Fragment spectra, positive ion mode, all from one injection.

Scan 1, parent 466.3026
85.0290 (9, C4H5O2+), 97.0291 (2), 102.0556 (5, C4H8NO2+), 127.0396 (4, C6H7O3+), 145.0499 (4), 208.2064 (2), 226.2176 (5, C14H28NO+), 232.2057 (3), 241.1437 (2), 250.2175 (4, C16H28NO+), 268.2271 (19, C16H30NO2+), 286.2376 (38, C16H32NO3+), 286.2688 (2), 304.2480 (100, C16H34NO4+), 346.2605 (3), 448.2898 (4), 466.3016 (59, C22H44NO9+ precursor)
Call: Likely formula C22H43NO9 ([M+H]+, ion C22H44NO9+). Estimated probability 0.98. It comes off at 249 s.

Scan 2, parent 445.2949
69.0705 (16, C5H9+), 115.0757 (6, C6H11O2+), 125.0961 (18, C8H13O+), 133.1013 (8, C10H13+), 191.1067 (7, C12H15O2+), 229.1588 (6, C16H21O+), 237.1635 (7, C18H21+), 265.1589 (18), 283.1693 (40, C19H23O2+), 285.1863 (10, C19H25O2+), 295.2051 (9, C21H27O+), 301.1797 (89, C19H25O3+), 313.2151 (15, C21H29O2+), 331.2260 (12, C21H31O3+), 391.2635 (12, C27H35O2+ (3 H2O lost)), 409.2733 (45, C27H37O3+ (2 H2O lost)), 427.2842 (28, C27H39O4+ (H2O lost)), 445.2950 (100, C27H41O5+ precursor)
Call: The ion is C27H41O5+. Estimated probability 1.00. It comes off at 378 s.

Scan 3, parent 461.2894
83.0499 (3), 95.0858 (3), 99.0808 (3), 107.0863 (2), 109.1014 (5, C8H13+), 133.1015 (10, C10H13+), 191.1070 (3), 192.0156 (2), 267.1738 (4, C19H23O+), 283.1713 (3), 285.1848 (100, C19H25O2+), 301.1801 (6, C19H25O3+), 315.2312 (4, C21H31O2+), 407.2537 (2), 419.1994 (2), 425.2693 (6, C27H37O4+ (2 H2O lost)), 443.2816 (11, C27H39O5+ (H2O lost)), 461.2894 (20, C27H41O6+ precursor)
Call: The ion is C27H41O6+. Estimated probability 0.98. It comes off at 327 s.

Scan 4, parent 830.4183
83.0496 (6, C5H7O+), 85.0290 (11, C4H5O2+), 97.0289 (6, C5H5O2+), 109.0289 (10, C6H5O2+), 111.0443 (8, C6H7O2+), 127.0389 (13, C6H7O3+), 145.0497 (7, C6H9O4+), 169.0495 (9, C8H9O4+), 171.1163 (5, C13H15+), 187.0594 (10, C8H11O5+), 205.0709 (39, C8H13O6+), 237.0752 (6, C12H13O5+), 277.1953 (7, C21H25+), 295.2055 (54, C21H27O+), 313.2159 (100, C21H29O2+), 315.1077 (11, C14H19O8+), 331.2263 (16, C21H31O3+), 742.6724 (5)
Call: Likely formula C40H60O17 ([M+NH4]+, ion C40H64NO17+). Likely class: Steroids and steroid derivatives. Estimated probability 0.98. It comes off at 372 s.

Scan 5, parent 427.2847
69.0705 (8, C5H9+), 125.0962 (10, C8H13O+), 181.1220 (6, C11H17O2+), 237.1640 (11, C18H21+), 247.1482 (7), 251.1799 (7, C19H23+), 255.1743 (13, C18H23O+), 265.1586 (23, C19H21O+), 267.1748 (7, C19H23O+), 269.1905 (8, C19H25O+), 283.1691 (85, C19H23O2+), 285.1860 (7, C19H25O2+), 287.2013 (7, C19H27O2+), 295.2067 (10, C21H27O+), 381.2795 (6, C26H37O2+ (CH2O2 lost)), 391.2640 (20, C27H35O2+ (2 H2O lost)), 409.2731 (33, C27H37O3+ (H2O lost)), 427.2843 (100, C27H39O4+ precursor)
Call: The ion is C27H39O4+. Estimated probability 1.00. May be an in-source fragment of scan 2. It comes off at 379 s.

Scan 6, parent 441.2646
81.0705 (9, C6H9+), 95.0861 (11, C7H11+), 113.0599 (9, C6H9O2+), 161.0962 (10, C11H13O+), 165.0909 (11, C10H13O2+), 179.1069 (11, C11H15O2+), 235.1484 (11, C18H19+), 253.1584 (25, C18H21O+), 255.1744 (31, C18H23O+), 281.1533 (28, C19H21O2+), 283.1706 (12, C19H23O2+), 283.2040 (9), 299.1643 (100, C19H23O3+), 377.2466 (21, C26H33O2+ (CH2O2 + H2O lost)), 395.2578 (65, C26H35O3+ (CH2O2 lost)), 405.2426 (22, C27H33O3+ (2 H2O lost)), 423.2527 (46, C27H35O4+ (H2O lost)), 441.2639 (79, C27H37O5+ precursor)
Call: The ion is C27H37O5+. Estimated probability 1.00. It comes off at 349 s.

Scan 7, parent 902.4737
73.0290 (11, C3H5O2+), 85.0290 (30, C4H5O2+), 97.0288 (21, C5H5O2+), 115.0392 (15, C5H7O3+), 127.0391 (17, C6H7O3+), 133.0496 (28, C5H9O4+), 145.0495 (36, C6H9O4+), 147.1169 (18, C11H15+), 163.0599 (14, C6H11O5+), 251.1793 (32, C19H23+), 259.0813 (8, C11H15O7+), 269.1899 (32, C19H25O+), 281.2260 (14, C21H29+), 299.2364 (7, C21H31O+), 375.2681 (17, C27H35O+), 393.2786 (100, C27H37O2+), 411.2892 (42, C27H39O3+), 429.2997 (62, C27H41O4+)
Call: Likely formula C44H68O18 ([M+NH4]+, ion C44H72NO18+). Estimated probability 0.99. It comes off at 391 s.

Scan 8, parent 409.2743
69.0707 (7, C5H9+), 71.0498 (9, C4H7O+), 81.0707 (7, C6H9+), 125.0966 (11, C8H13O+), 131.0857 (8, C10H11+), 145.1016 (9, C11H13+), 147.1171 (7, C11H15+), 157.1020 (13, C12H13+), 159.1174 (7, C12H15+), 247.1483 (15, C19H19+), 249.1649 (14, C19H21+), 251.1801 (11, C19H23+), 265.1593 (39, C19H21O+), 267.1748 (25, C19H23O+), 269.1903 (16, C19H25O+), 283.1704 (7, C19H23O2+), 391.2631 (51, C27H35O2+ (H2O lost)), 409.2737 (100, C27H37O3+ precursor)
Call: Ion formula probably C27H37O3+. Estimated probability 0.76. It comes off at 379 s.

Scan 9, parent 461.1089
85.0653 (5, C5H9O+), 95.0496 (5, C6H7O+), 261.9927 (5), 267.1750 (9), 283.1687 (9), 285.1849 (8), 301.1800 (8), 311.0549 (100, C17H11O6+), 337.0698 (14, C19H13O6+), 341.0656 (63, C18H13O7+), 351.0865 (14, C20H15O6+), 365.0657 (59, C20H13O7+ (C2H8O4 lost)), 377.0625 (6), 389.0653 (12, C22H13O7+ (H8O4 lost)), 395.0788 (10), 407.0776 (22, C22H15O8+ (3 H2O lost)), 425.0854 (9, C22H17O9+ (2 H2O lost)), 443.2793 (6)
Call: Likely formula C22H20O11 ([M+H]+, ion C22H21O11+). Estimated probability 0.91. It comes off at 275 s.

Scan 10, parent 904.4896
73.0292 (7, C3H5O2+), 85.0290 (22, C4H5O2+), 97.0289 (17, C5H5O2+), 115.0394 (12, C5H7O3+), 127.0390 (14, C6H7O3+), 133.0498 (26, C5H9O4+), 145.0496 (32, C6H9O4+), 147.1172 (16, C11H15+), 163.0603 (13, C6H11O5+), 251.1798 (26, C19H23+), 269.1901 (26, C19H25O+), 281.2260 (11, C21H29+), 295.1035 (7, C11H19O9+), 377.2835 (18, C27H37O+), 395.2945 (100, C27H39O2+), 413.3046 (43, C27H41O3+), 431.3156 (66, C27H43O4+), 593.3685 (7, C33H53O9+)
Call: Likely formula C44H70O18 ([M+NH4]+, ion C44H74NO18+). Likely class: Steroids and steroid derivatives. Estimated probability 0.99. It comes off at 398 s.

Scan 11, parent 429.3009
95.0859 (10, C7H11+), 109.0649 (11, C7H9O+), 109.1015 (10, C8H13+), 113.0602 (14, C6H9O2+), 121.1014 (10, C9H13+), 145.0494 (9, C6H9O4+), 145.1012 (23, C11H13+), 147.1172 (11, C11H15+), 199.1486 (10, C15H19+), 210.1398 (14, C16H18+•), 227.1434 (10, C16H19O+), 241.1945 (26, C18H25+), 251.1794 (78, C19H23+), 269.1900 (100, C19H25O+), 287.2006 (23, C19H27O2+), 393.2801 (11, C27H37O2+ (2 H2O lost)), 411.2898 (61, C27H39O3+ (H2O lost)), 429.3039 (39, C27H41O4+ precursor)
Call: The ion is C27H41O4+. Likely class: Steroids and steroid derivatives. Estimated probability 1.00. It comes off at 328 s.

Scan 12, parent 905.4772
81.0705 (18, C6H9+), 99.0808 (46, C6H11O+), 109.1015 (16, C8H13+), 127.1119 (50, C8H15O+), 267.1740 (100, C19H23O+), 285.1848 (98, C19H25O2+), 295.2060 (34, C21H27O+), 297.2211 (77, C21H29O+), 313.2165 (41, C21H29O2+), 315.2316 (74, C21H31O2+), 321.2218 (16, C23H29O+), 377.2837 (84, C27H37O+), 395.2946 (75, C27H39O2+), 413.3044 (81, C27H41O3+), 431.3148 (36, C27H43O4+), 447.2405 (27, C25H35O7+), 579.2828 (49, C30H43O11+), 689.3873 (16)
Call: The ion is C44H73O19+. Likely class: Steroids and steroid derivatives. Estimated probability 0.96. It comes off at 274 s.

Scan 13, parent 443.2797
125.0963 (8, C8H13O+), 181.1219 (14, C11H17O2+), 235.1483 (7, C18H19+), 253.1584 (19, C18H21O+), 255.1739 (13, C18H23O+), 265.1588 (12, C19H21O+), 281.1534 (11, C19H21O2+), 283.1697 (20, C19H23O2+), 299.1640 (88, C19H23O3+), 301.1805 (8, C19H25O3+), 361.2530 (7, C26H33O+ (CH6O4 lost)), 379.2637 (12, C26H35O2+ (CH2O2 + H2O lost)), 385.2383 (8, C24H33O4+ (C3H6O lost)), 389.2481 (6, C27H33O2+ (3 H2O lost)), 397.2740 (31, C26H37O3+ (CH2O2 lost)), 407.2577 (22, C27H35O3+ (2 H2O lost)), 425.2680 (36, C27H37O4+ (H2O lost)), 443.2796 (100, C27H39O5+ precursor)
Call: The ion is C27H39O5+. Estimated probability 0.99. It comes off at 356 s.

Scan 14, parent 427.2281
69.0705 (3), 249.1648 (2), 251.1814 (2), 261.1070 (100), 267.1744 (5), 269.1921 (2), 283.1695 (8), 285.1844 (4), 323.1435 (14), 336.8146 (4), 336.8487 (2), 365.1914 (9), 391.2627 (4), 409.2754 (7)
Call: Unassigned. It comes off at 384 s.

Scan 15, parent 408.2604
85.0290 (4, C4H5O2+), 95.0860 (3, C7H11+), 99.0813 (2, C6H11O+), 109.1013 (7, C8H13+), 119.0857 (15, C9H11+), 121.1015 (3, C9H13+), 123.1170 (9, C9H15+), 133.1015 (14, C10H13+), 135.1168 (23, C10H15+), 137.0964 (3, C9H13O+), 145.0490 (3, C6H9O4+), 151.1475 (2, C11H19+), 155.1069 (2), 165.1641 (16, C12H21+), 175.1481 (100, C13H19+), 193.1587 (93, C13H21O+), 211.1691 (57, C13H23O2+), 229.1797 (18, C13H25O3+)
Call: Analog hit: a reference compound | CC(=O)CCC1=C(C)C(OC2OC(CO)C(O)C(O)C2O)C(O)CC1(C)C | [M+NH4]+ | delta +2.0157 | +H2. Likely C19H34O8, observed as [M+NH4]+. Treat the relationship as a lead only. It comes off at 270 s.

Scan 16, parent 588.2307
57.0752 (2), 63.9739 (2), 84.0814 (3), 134.9973 (2), 153.0898 (3), 167.0703 (100, C9H11O3+), 181.0498 (13, C9H9O4+), 193.0858 (7, C11H13O3+), 211.0967 (26, C11H15O4+), 247.8811 (3), 280.8047 (3), 474.9651 (3)
Call: Likely formula C26H34O14 ([M+NH4]+, ion C26H38NO14+). Estimated probability 0.99. It comes off at 267 s.

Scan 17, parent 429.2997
67.0550 (12, C5H7+), 71.0498 (48, C4H7O+), 107.0858 (10, C8H11+), 113.0600 (39, C6H9O2+), 145.1011 (19, C11H13+), 147.1169 (10, C11H15+), 157.1012 (14, C12H13+), 159.1169 (14, C12H15+), 171.1171 (11, C13H15+), 211.1482 (11, C16H19+), 251.1793 (42, C19H23+), 269.1899 (85, C19H25O+), 281.2263 (40, C21H29+), 299.2369 (22, C21H31O+), 375.2679 (21, C27H35O+ (3 H2O lost)), 393.2785 (100, C27H37O2+ (2 H2O lost)), 411.2893 (24, C27H39O3+ (H2O lost)), 429.3006 (19, C27H41O4+ precursor)
Call: The ion is C27H41O4+. Likely class: Steroids and steroid derivatives. Estimated probability 1.00. It comes off at 391 s.

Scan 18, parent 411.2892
71.0498 (26, C4H7O+), 81.0705 (13, C6H9+), 107.0857 (11, C8H11+), 113.0599 (25, C6H9O2+), 131.0855 (13, C10H11+), 145.1013 (17, C11H13+), 157.1013 (14, C12H13+), 159.1171 (16, C12H15+), 209.1324 (10, C16H17+), 249.1635 (23, C19H21+), 251.1792 (100, C19H23+), 267.1743 (15, C19H23O+), 269.1897 (44, C19H25O+), 281.2266 (17, C21H29+), 339.2322 (12, C23H31O2+ (C4H8O lost)), 375.2680 (44, C27H35O+ (2 H2O lost)), 393.2790 (75, C27H37O2+ (H2O lost)), 411.2897 (77, C27H39O3+ precursor)
Call: The ion is C27H39O3+. Estimated probability 1.00. Co-elutes with scan 17, which gives this ion as a fragment: possibly formed in the source. It comes off at 391 s.

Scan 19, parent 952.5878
81.0704 (11), 85.0290 (65, C4H5O2+), 97.0288 (10, C5H5O2+), 127.0393 (40, C6H7O3+), 145.0496 (100, C6H9O4+), 163.0599 (58, C6H11O5+), 203.1791 (7), 257.2280 (7), 325.1142 (29, C12H21O10+), 336.8229 (8), 395.3658 (39, C29H47+), 413.3772 (72, C29H49O+), 472.7039 (6), 532.9428 (6), 629.5022 (6), 693.8828 (7), 745.9390 (12), 804.7158 (6)
Call: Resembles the [M+NH4]+ spectrum of Mogroside III-A1 (CC(CCC(OC1OC(COC2OC(CO)C(O)C(O)C2O)C(O)C(O)C1OC1OC(CO)C(O)C(O)C1O)C(C)(C)O)C1CCC2(C)C3CC=C4C(CCC(O)C4(C)C)C3(C)C(O)CC12C, m/z 980.5789); the precursor differs by -CO. So [M+NH4]+ of C47H82O18. The formula is firmer than the structure. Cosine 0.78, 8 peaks. It comes off at 341 s.

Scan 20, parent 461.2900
69.0706 (8, C5H9+), 83.0498 (11, C5H7O+), 107.0859 (9, C8H11+), 111.0443 (12, C6H7O2+), 125.0965 (8, C8H13O+), 181.1220 (21, C11H17O2+), 269.1894 (13, C19H25O+), 271.1687 (18, C18H23O2+), 283.1679 (16), 285.1850 (100, C19H25O2+), 299.1643 (15, C19H23O3+), 301.1803 (35, C19H25O3+), 317.1753 (13, C19H25O4+), 369.2422 (17, C24H33O3+ (C3H8O3 lost)), 407.2582 (11, C27H35O3+ (3 H2O lost)), 425.2685 (28, C27H37O4+ (2 H2O lost)), 443.2802 (47, C27H39O5+ (H2O lost)), 461.2916 (44, C27H41O6+ precursor)
Call: The ion is C27H41O6+. Estimated probability 0.99. It comes off at 347 s.

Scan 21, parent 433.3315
81.0703 (5, C6H9+), 95.0860 (13, C7H11+), 109.1020 (9, C8H13+), 145.8648 (5), 163.1483 (8, C12H19+), 175.1115 (13, C12H15O+), 191.1067 (21, C12H15O2+), 285.1857 (16), 287.2004 (49, C19H27O2+), 301.2159 (6, C20H29O2+), 313.2151 (8), 329.2466 (6, C22H33O2+), 341.2475 (10), 361.2868 (7), 374.3028 (5), 379.2990 (27, C27H39O+ (3 H2O lost)), 397.3102 (100, C27H41O2+ (2 H2O lost)), 415.3200 (17, C27H43O3+ (H2O lost))
Call: The ion is C27H45O4+. Likely class: Steroids and steroid derivatives. Estimated probability 0.99. It comes off at 375 s.

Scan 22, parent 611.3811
81.0705 (32, C6H9+), 99.0808 (100, C6H11O+), 109.1016 (6, C8H13+), 127.1117 (26, C8H15O+), 255.2107 (7, C19H27+), 267.1739 (9, C19H23O+), 285.1847 (56, C19H25O2+), 287.2004 (7, C19H27O2+), 297.2229 (6, C21H29O+), 315.2313 (12, C21H31O2+), 339.2295 (4), 395.2940 (20), 413.3063 (25, C27H41O3+), 431.3140 (10, C27H43O4+), 446.4377 (4)
Call: The ion is C33H55O10+. Likely class: Steroids and steroid derivatives. Estimated probability 0.95. It comes off at 335 s.

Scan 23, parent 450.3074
84.0813 (2), 85.0292 (9, C4H5O2+), 97.0293 (2), 109.0290 (3), 127.0395 (5, C6H7O3+), 145.0501 (4, C6H9O4+), 160.1477 (2), 177.0540 (2), 253.1441 (2), 270.2424 (30, C16H32NO2+), 274.8267 (2), 288.2532 (100, C16H34NO3+), 450.3058 (57, C22H44NO8+ precursor)
Call: Likely formula C22H43NO8 ([M+H]+, ion C22H44NO8+). Estimated probability 0.90. It comes off at 264 s.

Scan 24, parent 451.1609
95.0497 (7, C6H7O+), 121.0651 (5, C8H9O+), 137.0604 (10, C8H9O2+), 151.0755 (6, C9H11O2+), 153.0547 (37, C8H9O3+), 155.0702 (21, C8H11O3+), 165.0547 (18, C9H9O3+), 165.0910 (6, C10H13O2+), 180.0781 (11, C10H12O3+•), 181.0496 (100, C9H9O4+), 193.0496 (22, C10H9O4+), 195.0652 (9, C10H11O4+), 197.0805 (12, C10H13O4+), 207.0658 (20, C11H11O4+), 208.0729 (87, C11H12O4+•), 225.0755 (82, C11H13O5+), 226.0834 (69, C11H14O5+•), 269.1018 (10, C13H17O6+)
Call: The ion is C22H27O10+. Likely class: Organooxygen compounds. Estimated probability 0.99. It comes off at 298 s.

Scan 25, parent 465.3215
69.0705 (23, C5H9+), 81.0704 (8, C6H9+), 97.0653 (12, C6H9O+), 115.0757 (18, C6H11O2+), 125.0963 (9, C8H13O+), 127.1122 (9, C8H15O+), 249.1638 (13, C19H21+), 267.1744 (32), 279.2110 (16), 285.1851 (36), 297.2216 (27), 303.1938 (9), 375.2679 (8, C27H35O+ (H10O5 lost)), 393.2789 (25, C27H37O2+ (H8O4 lost)), 411.2907 (29, C27H39O3+ (3 H2O lost)), 429.3000 (100, C27H41O4+ (2 H2O lost)), 447.3109 (12, C27H43O5+ (H2O lost)), 465.3214 (23, C27H45O6+ precursor)
Call: Likely formula C27H44O6 ([M+H]+, ion C27H45O6+). Estimated probability 0.74. It comes off at 352 s.
Ranked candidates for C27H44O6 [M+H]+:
CC(C(O)CCC(C)(O)CO)C1CCC2(O)C3=CC(=O)C4CC(O)CCC4(C)C3CCC12C (in silico): 5%
Alliogenin, CC1CCC2(OC1)OC1CC3C4CC(O)C5(O)CC(O)C(O)CC5(C)C4CCC3(C)C1C2C: 5%
not listed: 90%

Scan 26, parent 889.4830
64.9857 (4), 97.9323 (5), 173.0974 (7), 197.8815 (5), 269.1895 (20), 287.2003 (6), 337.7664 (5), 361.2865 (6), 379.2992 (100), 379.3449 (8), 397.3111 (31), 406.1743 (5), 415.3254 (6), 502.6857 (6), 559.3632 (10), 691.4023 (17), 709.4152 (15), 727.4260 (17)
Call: Not annotated. It comes off at 319 s.

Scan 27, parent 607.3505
78.0831 (4), 132.1250 (5), 133.1010 (27, C10H13+), 145.1013 (5, C11H13+), 267.1743 (95, C19H23O+), 268.1357 (5), 285.1845 (12, C19H25O2+), 297.2210 (7, C21H29O+), 301.1777 (6), 427.2846 (20, C27H39O4+), 445.2973 (7, C27H41O5+), 447.2373 (100, C25H35O7+), 583.7738 (5), 589.3378 (20, C33H49O9+ (H2O lost)), 607.3470 (8, C33H51O10+ precursor)
Call: Likely formula C33H50O10 ([M+H]+, ion C33H51O10+). Likely class: Steroids and steroid derivatives. Estimated probability 0.97. It comes off at 318 s.

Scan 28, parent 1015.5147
71.0498 (19, C4H7O+), 75.0446 (9, C3H7O2+), 83.0498 (10, C5H7O+), 85.0290 (48, C4H5O2+), 97.0290 (15, C5H5O2+), 111.0444 (10, C6H7O2+), 115.0390 (14, C5H7O3+), 129.0548 (44, C6H9O3+), 139.0750 (8, C8H11O2+), 147.0652 (17, C6H11O4+), 225.0755 (12, C11H13O5+), 251.1797 (38, C19H23+), 269.1901 (100, C19H25O+), 287.2006 (98, C19H27O2+), 393.2804 (10, C27H37O2+), 411.2897 (11, C27H39O3+), 429.2993 (11, C27H41O4+), 745.9265 (10)
Call: The ion is C50H79O21+. Likely class: Steroids and steroid derivatives. Estimated probability 0.97. It comes off at 288 s.

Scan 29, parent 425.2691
59.0499 (5, C3H7O+), 71.0498 (3, C4H7O+), 117.0914 (4, C6H13O2+), 123.0805 (3, C8H11O+), 197.1321 (3, C15H17+), 237.1635 (6, C18H21+), 255.1734 (8, C18H23O+), 265.1588 (6, C19H21O+), 267.1738 (3, C19H23O+), 283.1692 (44, C19H23O2+), 285.1853 (4, C19H25O2+), 295.2055 (3, C21H27O+), 336.7737 (2), 349.2179 (3, C24H29O2+ (C3H8O2 lost)), 367.2274 (5, C24H31O3+ (C3H6O lost)), 389.2479 (5, C27H33O2+ (2 H2O lost)), 407.2581 (13, C27H35O3+ (H2O lost)), 425.2685 (100, C27H37O4+ precursor)
Call: The ion is C27H37O4+. Estimated probability 0.99. It comes off at 378 s.

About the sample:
Source: Beaucarnea recurvata
Mass spectrometer: Orbitrap Fusion
Setting: botanical garden, adult live plants
Material: leaf
Study: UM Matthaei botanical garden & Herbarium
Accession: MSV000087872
